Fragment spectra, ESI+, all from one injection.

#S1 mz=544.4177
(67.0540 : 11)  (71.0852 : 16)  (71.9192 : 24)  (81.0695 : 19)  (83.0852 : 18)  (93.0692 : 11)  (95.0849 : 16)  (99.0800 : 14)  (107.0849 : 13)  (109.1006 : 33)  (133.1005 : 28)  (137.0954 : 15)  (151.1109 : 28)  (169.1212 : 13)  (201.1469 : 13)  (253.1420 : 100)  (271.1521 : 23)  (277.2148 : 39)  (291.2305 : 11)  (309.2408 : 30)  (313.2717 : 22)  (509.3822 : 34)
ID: Ion C30H58NO7+, likely [M+NH4]+ of C30H54O7; structure open. RT = 696 s.
Peak formulas, by exact mass: 67.0540 = C5H7+ | 71.0852 = C5H11+ | 81.0695 = C6H9+ | 83.0852 = C6H11+ | 93.0692 = C7H9+ | 95.0849 = C7H11+ | 99.0800 = C6H11O+ | 107.0849 = C8H11+ | 109.1006 = C8H13+ | 133.1005 = C10H13+ | 137.0954 = C9H13O+ | 151.1109 = C10H15O+ | 169.1212 = C10H17O2+ | 201.1469 = C11H21O3+ | 253.1420 = C14H21O4+ | 271.1521 = C14H23O5+ | 277.2148 = C18H29O2+ | 291.2305 = C19H31O2+ | 309.2408 = C19H33O3+ | 313.2717 = C19H37O3+ | 509.3822 = C30H53O6+

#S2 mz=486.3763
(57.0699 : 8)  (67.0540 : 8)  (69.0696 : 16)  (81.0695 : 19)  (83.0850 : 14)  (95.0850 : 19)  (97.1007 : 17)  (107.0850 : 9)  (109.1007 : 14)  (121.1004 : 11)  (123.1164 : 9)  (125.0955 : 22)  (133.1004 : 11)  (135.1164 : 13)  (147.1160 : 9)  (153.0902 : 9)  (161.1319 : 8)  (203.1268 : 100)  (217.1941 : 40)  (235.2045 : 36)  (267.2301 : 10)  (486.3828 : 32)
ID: The ion is C27H52NO6+. RT = 698 s.
Peak formulas, by exact mass: 57.0699 = C4H9+ | 67.0540 = C5H7+ | 69.0696 = C5H9+ | 81.0695 = C6H9+ | 83.0850 = C6H11+ | 95.0850 = C7H11+ | 97.1007 = C7H13+ | 107.0850 = C8H11+ | 109.1007 = C8H13+ | 121.1004 = C9H13+ | 123.1164 = C9H15+ | 125.0955 = C8H13O+ | 133.1004 = C10H13+ | 135.1164 = C10H15+ | 147.1160 = C11H15+ | 153.0902 = C9H13O2+ | 161.1319 = C12H17+ | 203.1268 = C10H19O4+ | 217.1941 = C16H25+ | 235.2045 = C16H27O+ | 267.2301 = C17H31O2+

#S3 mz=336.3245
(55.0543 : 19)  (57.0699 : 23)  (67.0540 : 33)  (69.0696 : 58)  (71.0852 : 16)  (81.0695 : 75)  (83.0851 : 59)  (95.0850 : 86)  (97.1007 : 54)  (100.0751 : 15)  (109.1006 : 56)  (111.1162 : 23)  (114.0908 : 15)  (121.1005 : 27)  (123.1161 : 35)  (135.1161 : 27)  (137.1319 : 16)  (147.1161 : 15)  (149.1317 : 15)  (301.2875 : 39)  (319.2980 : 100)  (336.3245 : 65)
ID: Ion C22H42NO+, likely [M+H]+ of C22H41NO; structure open. RT = 706 s.
Peak formulas, by exact mass: 55.0543 = C4H7+ | 57.0699 = C4H9+ | 67.0540 = C5H7+ | 69.0696 = C5H9+ | 71.0852 = C5H11+ | 81.0695 = C6H9+ | 83.0851 = C6H11+ | 95.0850 = C7H11+ | 97.1007 = C7H13+ | 100.0751 = C5H10NO+ | 109.1006 = C8H13+ | 111.1162 = C8H15+ | 114.0908 = C6H12NO+ | 121.1005 = C9H13+ | 123.1161 = C9H15+ | 135.1161 = C10H15+ | 137.1319 = C10H17+ | 147.1161 = C11H15+ | 149.1317 = C11H17+ | 301.2875 = C22H37+ | 319.2980 = C22H39O+ | 336.3245 = precursor

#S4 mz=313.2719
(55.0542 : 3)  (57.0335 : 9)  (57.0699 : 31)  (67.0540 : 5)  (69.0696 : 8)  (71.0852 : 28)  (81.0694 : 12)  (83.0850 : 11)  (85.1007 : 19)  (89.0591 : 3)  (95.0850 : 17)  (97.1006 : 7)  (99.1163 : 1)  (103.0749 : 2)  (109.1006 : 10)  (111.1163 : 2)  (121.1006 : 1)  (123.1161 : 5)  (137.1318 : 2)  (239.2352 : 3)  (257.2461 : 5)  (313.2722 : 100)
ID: The ion is C19H37O3+. Class: Glycerolipids. RT = 709 s.
Peak formulas, by exact mass: 55.0542 = C4H7+ | 57.0335 = C3H5O+ | 57.0699 = C4H9+ | 67.0540 = C5H7+ | 69.0696 = C5H9+ | 71.0852 = C5H11+ | 81.0694 = C6H9+ | 83.0850 = C6H11+ | 85.1007 = C6H13+ | 95.0850 = C7H11+ | 97.1006 = C7H13+ | 103.0749 = C5H11O2+ | 109.1006 = C8H13+ | 111.1163 = C8H15+ | 121.1006 = C9H13+ | 123.1161 = C9H15+ | 137.1318 = C10H17+ | 239.2352 = C16H31O+ | 257.2461 = C16H33O2+ | 313.2722 = precursor

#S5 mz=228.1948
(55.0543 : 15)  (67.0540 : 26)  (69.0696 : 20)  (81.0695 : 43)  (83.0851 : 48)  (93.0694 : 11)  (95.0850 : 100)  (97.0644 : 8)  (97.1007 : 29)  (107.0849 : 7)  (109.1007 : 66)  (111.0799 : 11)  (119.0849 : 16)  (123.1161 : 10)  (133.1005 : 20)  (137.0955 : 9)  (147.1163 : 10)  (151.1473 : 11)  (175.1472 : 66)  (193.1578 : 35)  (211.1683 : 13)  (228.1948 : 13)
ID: The ion is C13H26NO2+. Class: Fatty Acyls. RT = 707 s.
Peak formulas, by exact mass: 55.0543 = C4H7+ | 67.0540 = C5H7+ | 69.0696 = C5H9+ | 81.0695 = C6H9+ | 83.0851 = C6H11+ | 93.0694 = C7H9+ | 95.0850 = C7H11+ | 97.0644 = C6H9O+ | 97.1007 = C7H13+ | 107.0849 = C8H11+ | 109.1007 = C8H13+ | 111.0799 = C7H11O+ | 119.0849 = C9H11+ | 123.1161 = C9H15+ | 133.1005 = C10H13+ | 147.1163 = C11H15+ | 151.1473 = C11H19+ | 175.1472 = C13H19+ | 193.1578 = C13H21O+ | 211.1683 = C13H23O2+ | 228.1948 = precursor

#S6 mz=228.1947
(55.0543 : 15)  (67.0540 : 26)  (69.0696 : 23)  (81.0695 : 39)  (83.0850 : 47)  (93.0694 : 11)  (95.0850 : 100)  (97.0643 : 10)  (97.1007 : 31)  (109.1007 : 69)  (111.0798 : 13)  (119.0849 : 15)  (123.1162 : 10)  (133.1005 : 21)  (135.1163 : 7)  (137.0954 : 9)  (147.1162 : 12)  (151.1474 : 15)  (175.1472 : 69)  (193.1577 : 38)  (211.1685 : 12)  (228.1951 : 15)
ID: The ion is C13H26NO2+. Class: Fatty Acyls. RT = 701 s.
Peak formulas, by exact mass: 55.0543 = C4H7+ | 67.0540 = C5H7+ | 69.0696 = C5H9+ | 81.0695 = C6H9+ | 83.0850 = C6H11+ | 93.0694 = C7H9+ | 95.0850 = C7H11+ | 97.0643 = C6H9O+ | 97.1007 = C7H13+ | 109.1007 = C8H13+ | 111.0798 = C7H11O+ | 119.0849 = C9H11+ | 123.1162 = C9H15+ | 133.1005 = C10H13+ | 135.1163 = C10H15+ | 147.1162 = C11H15+ | 151.1474 = C11H19+ | 175.1472 = C13H19+ | 193.1577 = C13H21O+ | 211.1685 = C13H23O2+ | 228.1951 = precursor

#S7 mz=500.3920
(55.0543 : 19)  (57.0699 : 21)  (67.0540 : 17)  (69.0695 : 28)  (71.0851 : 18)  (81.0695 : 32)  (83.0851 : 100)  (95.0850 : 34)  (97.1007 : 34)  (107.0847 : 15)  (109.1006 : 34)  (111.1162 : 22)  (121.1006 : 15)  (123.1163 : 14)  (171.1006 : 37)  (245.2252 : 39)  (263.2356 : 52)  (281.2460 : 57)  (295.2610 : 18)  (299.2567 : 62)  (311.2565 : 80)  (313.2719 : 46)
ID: Tentative composition C28H54NO6+. RT = 696 s.
Peak formulas, by exact mass: 55.0543 = C4H7+ | 57.0699 = C4H9+ | 67.0540 = C5H7+ | 69.0695 = C5H9+ | 71.0851 = C5H11+ | 81.0695 = C6H9+ | 83.0851 = C6H11+ | 95.0850 = C7H11+ | 97.1007 = C7H13+ | 107.0847 = C8H11+ | 109.1006 = C8H13+ | 111.1162 = C8H15+ | 121.1006 = C9H13+ | 123.1163 = C9H15+ | 171.1006 = C9H15O3+ | 245.2252 = C18H29+ | 263.2356 = C18H31O+ | 281.2460 = C18H33O2+ | 295.2610 = C19H35O2+ | 299.2567 = C18H35O3+ | 311.2565 = C19H35O3+ | 313.2719 = C19H37O3+

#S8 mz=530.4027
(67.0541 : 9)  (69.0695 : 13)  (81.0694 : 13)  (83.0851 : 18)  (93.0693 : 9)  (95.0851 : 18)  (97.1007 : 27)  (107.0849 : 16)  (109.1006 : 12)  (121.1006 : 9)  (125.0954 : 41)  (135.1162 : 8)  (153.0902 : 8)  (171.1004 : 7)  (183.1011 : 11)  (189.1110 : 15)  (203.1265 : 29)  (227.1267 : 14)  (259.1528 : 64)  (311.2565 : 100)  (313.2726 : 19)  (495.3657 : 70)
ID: Ion C29H56NO7+, likely [M+NH4]+ of C29H52O7; structure open. Class: Glycerolipids. RT = 699 s.
Peak formulas, by exact mass: 67.0541 = C5H7+ | 69.0695 = C5H9+ | 81.0694 = C6H9+ | 83.0851 = C6H11+ | 93.0693 = C7H9+ | 95.0851 = C7H11+ | 97.1007 = C7H13+ | 107.0849 = C8H11+ | 109.1006 = C8H13+ | 121.1006 = C9H13+ | 125.0954 = C8H13O+ | 135.1162 = C10H15+ | 153.0902 = C9H13O2+ | 171.1004 = C9H15O3+ | 183.1011 = C10H15O3+ | 189.1110 = C9H17O4+ | 203.1265 = C10H19O4+ | 227.1267 = C12H19O4+ | 259.1528 = C13H23O5+ | 311.2565 = C19H35O3+ | 313.2726 = C19H37O3+ | 495.3657 = C29H51O6+

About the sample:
Listed for the study as a whole: environmental samples, Synechococcus
MS platform: Q Exactive Plus
Preparation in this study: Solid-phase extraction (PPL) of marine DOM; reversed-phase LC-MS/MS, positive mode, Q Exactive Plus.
This injection: method: positive mode MS2, Q Exactive Plus; material: algal extract
Study: DOM Inter-Laboratory-LCMS-2021-Lab030
Repository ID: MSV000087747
